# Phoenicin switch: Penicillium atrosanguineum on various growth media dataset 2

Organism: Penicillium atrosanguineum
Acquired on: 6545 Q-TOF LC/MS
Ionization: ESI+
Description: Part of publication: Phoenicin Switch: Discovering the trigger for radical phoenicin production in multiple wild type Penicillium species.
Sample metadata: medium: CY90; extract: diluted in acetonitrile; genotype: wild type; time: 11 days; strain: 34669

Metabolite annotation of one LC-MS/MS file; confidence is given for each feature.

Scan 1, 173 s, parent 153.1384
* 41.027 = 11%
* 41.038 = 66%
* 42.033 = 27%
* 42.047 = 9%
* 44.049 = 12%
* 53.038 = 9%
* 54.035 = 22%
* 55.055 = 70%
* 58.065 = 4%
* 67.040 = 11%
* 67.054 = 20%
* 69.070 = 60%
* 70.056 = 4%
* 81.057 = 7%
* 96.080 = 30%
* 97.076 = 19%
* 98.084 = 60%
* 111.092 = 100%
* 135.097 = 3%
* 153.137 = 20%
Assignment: C9H16N2, [M+H]+: 1,8-Diazabicyclo[5.4.0]undec-7-ene or an isomer (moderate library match). C1CCCC2=NCCCN2C1. Belongs to Organoheterocyclic compounds / Azepanes.
Fragment ions: 153.137 C9H17N2+ precursor | 111.092 C6H11N2+ | 97.076 C5H9N2+ | 96.080 C6H10N+ | 69.070 C5H9+ | 55.055 C4H7+ | 54.035 C3H4N+ | 44.049 C2H6N+ | 42.033 C2H4N+ | 41.038 C3H5+

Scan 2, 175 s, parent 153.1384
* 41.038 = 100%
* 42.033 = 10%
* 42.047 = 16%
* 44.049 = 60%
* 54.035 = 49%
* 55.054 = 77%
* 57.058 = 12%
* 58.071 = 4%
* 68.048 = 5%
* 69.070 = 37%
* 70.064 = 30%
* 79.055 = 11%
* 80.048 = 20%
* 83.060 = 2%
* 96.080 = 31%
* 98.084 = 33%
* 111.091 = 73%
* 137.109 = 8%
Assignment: Formula C9H16N2, ion [M+H]+. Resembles 1,8-Diazabicyclo[5.4.0]undec-7-ene (C1CCC2=NCCCN2CC1) but not peak for peak; possibly an isomer. Compound class: Organoheterocyclic compounds > Azepanes.
Fragment ions: 111.091 C6H11N2+ | 96.080 C6H10N+ | 83.060 C4H7N2+ | 80.048 C5H6N+ | 79.055 C6H7+ | 69.070 C5H9+ | 68.048 C4H6N+ | 55.054 C4H7+ | 54.035 C3H4N+ | 44.049 C2H6N+ | 42.033 C2H4N+ | 41.038 C3H5+

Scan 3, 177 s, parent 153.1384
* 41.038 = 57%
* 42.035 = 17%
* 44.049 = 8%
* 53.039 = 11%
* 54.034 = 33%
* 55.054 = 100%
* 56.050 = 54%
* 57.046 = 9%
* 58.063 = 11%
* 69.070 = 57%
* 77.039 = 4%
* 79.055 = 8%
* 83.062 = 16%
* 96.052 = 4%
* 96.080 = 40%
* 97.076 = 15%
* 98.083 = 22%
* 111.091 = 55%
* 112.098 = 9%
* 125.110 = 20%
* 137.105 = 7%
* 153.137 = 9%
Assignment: [M+H]+ of C9H16N2. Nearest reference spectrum 1,8-Diazabicyclo[5.4.0]undec-7-ene, C1CCC2=NCCCN2CC1; the fit is partial, so an isomer is as likely. Class: Organoheterocyclic compounds > Azepanes.
Fragment ions: 153.137 C9H17N2+ precursor | 137.105 C8H13N2+ | 111.091 C6H11N2+ | 97.076 C5H9N2+ | 96.080 C6H10N+ | 83.062 C4H7N2+ | 79.055 C6H7+ | 69.070 C5H9+ | 56.050 C3H6N+ | 55.054 C4H7+ | 54.034 C3H4N+ | 44.049 C2H6N+ | 42.035 C2H4N+ | 41.038 C3H5+

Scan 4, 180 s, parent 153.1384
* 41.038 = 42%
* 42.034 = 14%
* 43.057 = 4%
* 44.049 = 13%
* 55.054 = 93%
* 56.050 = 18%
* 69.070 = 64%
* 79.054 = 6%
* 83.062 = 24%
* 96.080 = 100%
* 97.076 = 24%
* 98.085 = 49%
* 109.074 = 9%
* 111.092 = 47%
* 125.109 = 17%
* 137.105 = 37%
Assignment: C9H16N2, seen as [M+H]+. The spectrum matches 1,8-Diazabicyclo[5.4.0]undec-7-ene, C1CCC2=NCCCN2CC1 (MSI level 2). Isomers are not excluded. Belongs to Organoheterocyclic compounds > Azepanes.
Fragment ions: 137.105 C8H13N2+ | 111.092 C6H11N2+ | 109.074 C6H9N2+ | 97.076 C5H9N2+ | 96.080 C6H10N+ | 79.054 C6H7+ | 69.070 C5H9+ | 56.050 C3H6N+ | 55.054 C4H7+ | 44.049 C2H6N+ | 42.034 C2H4N+ | 41.038 C3H5+

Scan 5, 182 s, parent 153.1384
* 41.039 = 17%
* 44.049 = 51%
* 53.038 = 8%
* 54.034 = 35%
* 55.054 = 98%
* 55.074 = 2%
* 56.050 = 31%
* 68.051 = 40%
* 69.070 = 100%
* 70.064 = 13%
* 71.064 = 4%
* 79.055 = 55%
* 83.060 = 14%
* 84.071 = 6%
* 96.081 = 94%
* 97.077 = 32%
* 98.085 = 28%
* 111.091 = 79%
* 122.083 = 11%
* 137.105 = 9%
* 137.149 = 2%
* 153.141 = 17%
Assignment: C9H16N2, [M+H]+: 1,8-Diazabicyclo[5.4.0]undec-7-ene or an isomer (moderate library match). C1CCC2=NCCCN2CC1. (Organoheterocyclic compounds > Azepanes).
Fragment ions: 137.105 C8H13N2+ | 111.091 C6H11N2+ | 97.077 C5H9N2+ | 96.081 C6H10N+ | 83.060 C4H7N2+ | 79.055 C6H7+ | 69.070 C5H9+ | 56.050 C3H6N+ | 55.054 C4H7+ | 54.034 C3H4N+ | 44.049 C2H6N+ | 41.039 C3H5+

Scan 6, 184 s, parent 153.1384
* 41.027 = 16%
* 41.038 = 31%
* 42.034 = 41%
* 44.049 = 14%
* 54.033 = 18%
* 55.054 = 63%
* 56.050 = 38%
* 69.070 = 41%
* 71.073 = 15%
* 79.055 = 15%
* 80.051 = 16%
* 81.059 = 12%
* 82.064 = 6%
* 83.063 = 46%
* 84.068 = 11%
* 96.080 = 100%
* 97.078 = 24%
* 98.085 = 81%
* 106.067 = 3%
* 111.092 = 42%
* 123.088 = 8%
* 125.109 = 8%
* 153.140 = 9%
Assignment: 1,8-Diazabicyclo[5.4.0]undec-7-ene, C9H16N2, [M+H]+, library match (level 2). SMILES C1CCC2=NCCCN2CC1 A positional isomer or stereoisomer could give the same spectrum. Class: Organoheterocyclic compounds > Azepanes.
Fragment ions: 153.140 C9H17N2+ precursor | 125.109 C7H13N2+ | 111.092 C6H11N2+ | 96.080 C6H10N+ | 80.051 C5H6N+ | 79.055 C6H7+ | 69.070 C5H9+ | 56.050 C3H6N+ | 55.054 C4H7+ | 54.033 C3H4N+ | 44.049 C2H6N+ | 42.034 C2H4N+ | 41.038 C3H5+

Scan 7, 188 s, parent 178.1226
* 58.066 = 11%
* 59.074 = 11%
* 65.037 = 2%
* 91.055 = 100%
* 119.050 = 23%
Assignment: Likely formula C11H15NO ([M+H]+, ion C11H16NO+). Confidence 0.95.
Fragment ions: 119.050 C8H7O+ | 91.055 C7H7+ | 58.066 C3H8N+

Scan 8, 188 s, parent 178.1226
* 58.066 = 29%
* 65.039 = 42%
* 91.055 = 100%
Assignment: Likely formula C11H15NO ([M+H]+, ion C11H16NO+). Class: Benzene and substituted derivatives. Confidence 0.95.
Fragment ions: 91.055 C7H7+ | 65.039 C5H5+ | 58.066 C3H8N+
Possible structures for C11H15NO [M+H]+ (probability): N-benzyl-N-ethylacetamide, CCN(Cc1ccccc1)C(C)=O 0.30 | N-benzylbutanamide, CCCC(=O)NCc1ccccc1 0.10 | 4-benzylmorpholine, c1ccc(CN2CCOCC2)cc1 0.08 | N-benzyl-2-methylpropanamide, CC(C)C(=O)NCc1ccccc1 0.06 | something else 0.46

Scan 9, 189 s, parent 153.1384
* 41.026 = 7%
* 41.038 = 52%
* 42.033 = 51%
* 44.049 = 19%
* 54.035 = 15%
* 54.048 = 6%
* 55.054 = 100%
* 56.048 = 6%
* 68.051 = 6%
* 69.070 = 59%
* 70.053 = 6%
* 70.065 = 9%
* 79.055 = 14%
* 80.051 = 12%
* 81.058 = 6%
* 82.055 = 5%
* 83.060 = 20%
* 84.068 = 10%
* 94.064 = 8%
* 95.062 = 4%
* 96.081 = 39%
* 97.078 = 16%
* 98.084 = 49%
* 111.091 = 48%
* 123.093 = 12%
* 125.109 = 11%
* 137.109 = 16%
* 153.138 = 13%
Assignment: 1,8-Diazabicyclo[5.4.0]undec-7-ene, C9H16N2, [M+H]+, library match (level 2). SMILES C1CCC2=NCCCN2CC1. (Organoheterocyclic compounds / Azepanes).
Fragment ions: 153.138 C9H17N2+ precursor | 137.109 C8H13N2+ | 125.109 C7H13N2+ | 123.093 C7H11N2+ | 111.091 C6H11N2+ | 96.081 C6H10N+ | 83.060 C4H7N2+ | 80.051 C5H6N+ | 79.055 C6H7+ | 69.070 C5H9+ | 68.051 C4H6N+ | 56.048 C3H6N+ | 55.054 C4H7+ | 54.035 C3H4N+ | 44.049 C2H6N+ | 42.033 C2H4N+ | 41.038 C3H5+

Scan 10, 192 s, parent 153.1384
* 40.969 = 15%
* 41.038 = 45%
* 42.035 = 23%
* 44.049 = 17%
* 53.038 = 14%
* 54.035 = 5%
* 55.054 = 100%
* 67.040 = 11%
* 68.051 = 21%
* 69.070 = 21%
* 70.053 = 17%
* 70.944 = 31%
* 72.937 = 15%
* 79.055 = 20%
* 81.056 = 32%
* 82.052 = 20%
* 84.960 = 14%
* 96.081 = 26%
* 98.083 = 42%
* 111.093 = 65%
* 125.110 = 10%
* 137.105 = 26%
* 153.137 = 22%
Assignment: Tentative: 1,8-Diazabicyclo[5.4.0]undec-7-ene (C9H16N2, [M+H]+), C1CCC2=NCCCN2CC1, or a close isomer. (Organoheterocyclic compounds > Azepanes).
Fragment ions: 153.137 C9H17N2+ precursor | 137.105 C8H13N2+ | 111.093 C6H11N2+ | 96.081 C6H10N+ | 79.055 C6H7+ | 69.070 C5H9+ | 68.051 C4H6N+ | 55.054 C4H7+ | 54.035 C3H4N+ | 44.049 C2H6N+ | 42.035 C2H4N+ | 41.038 C3H5+
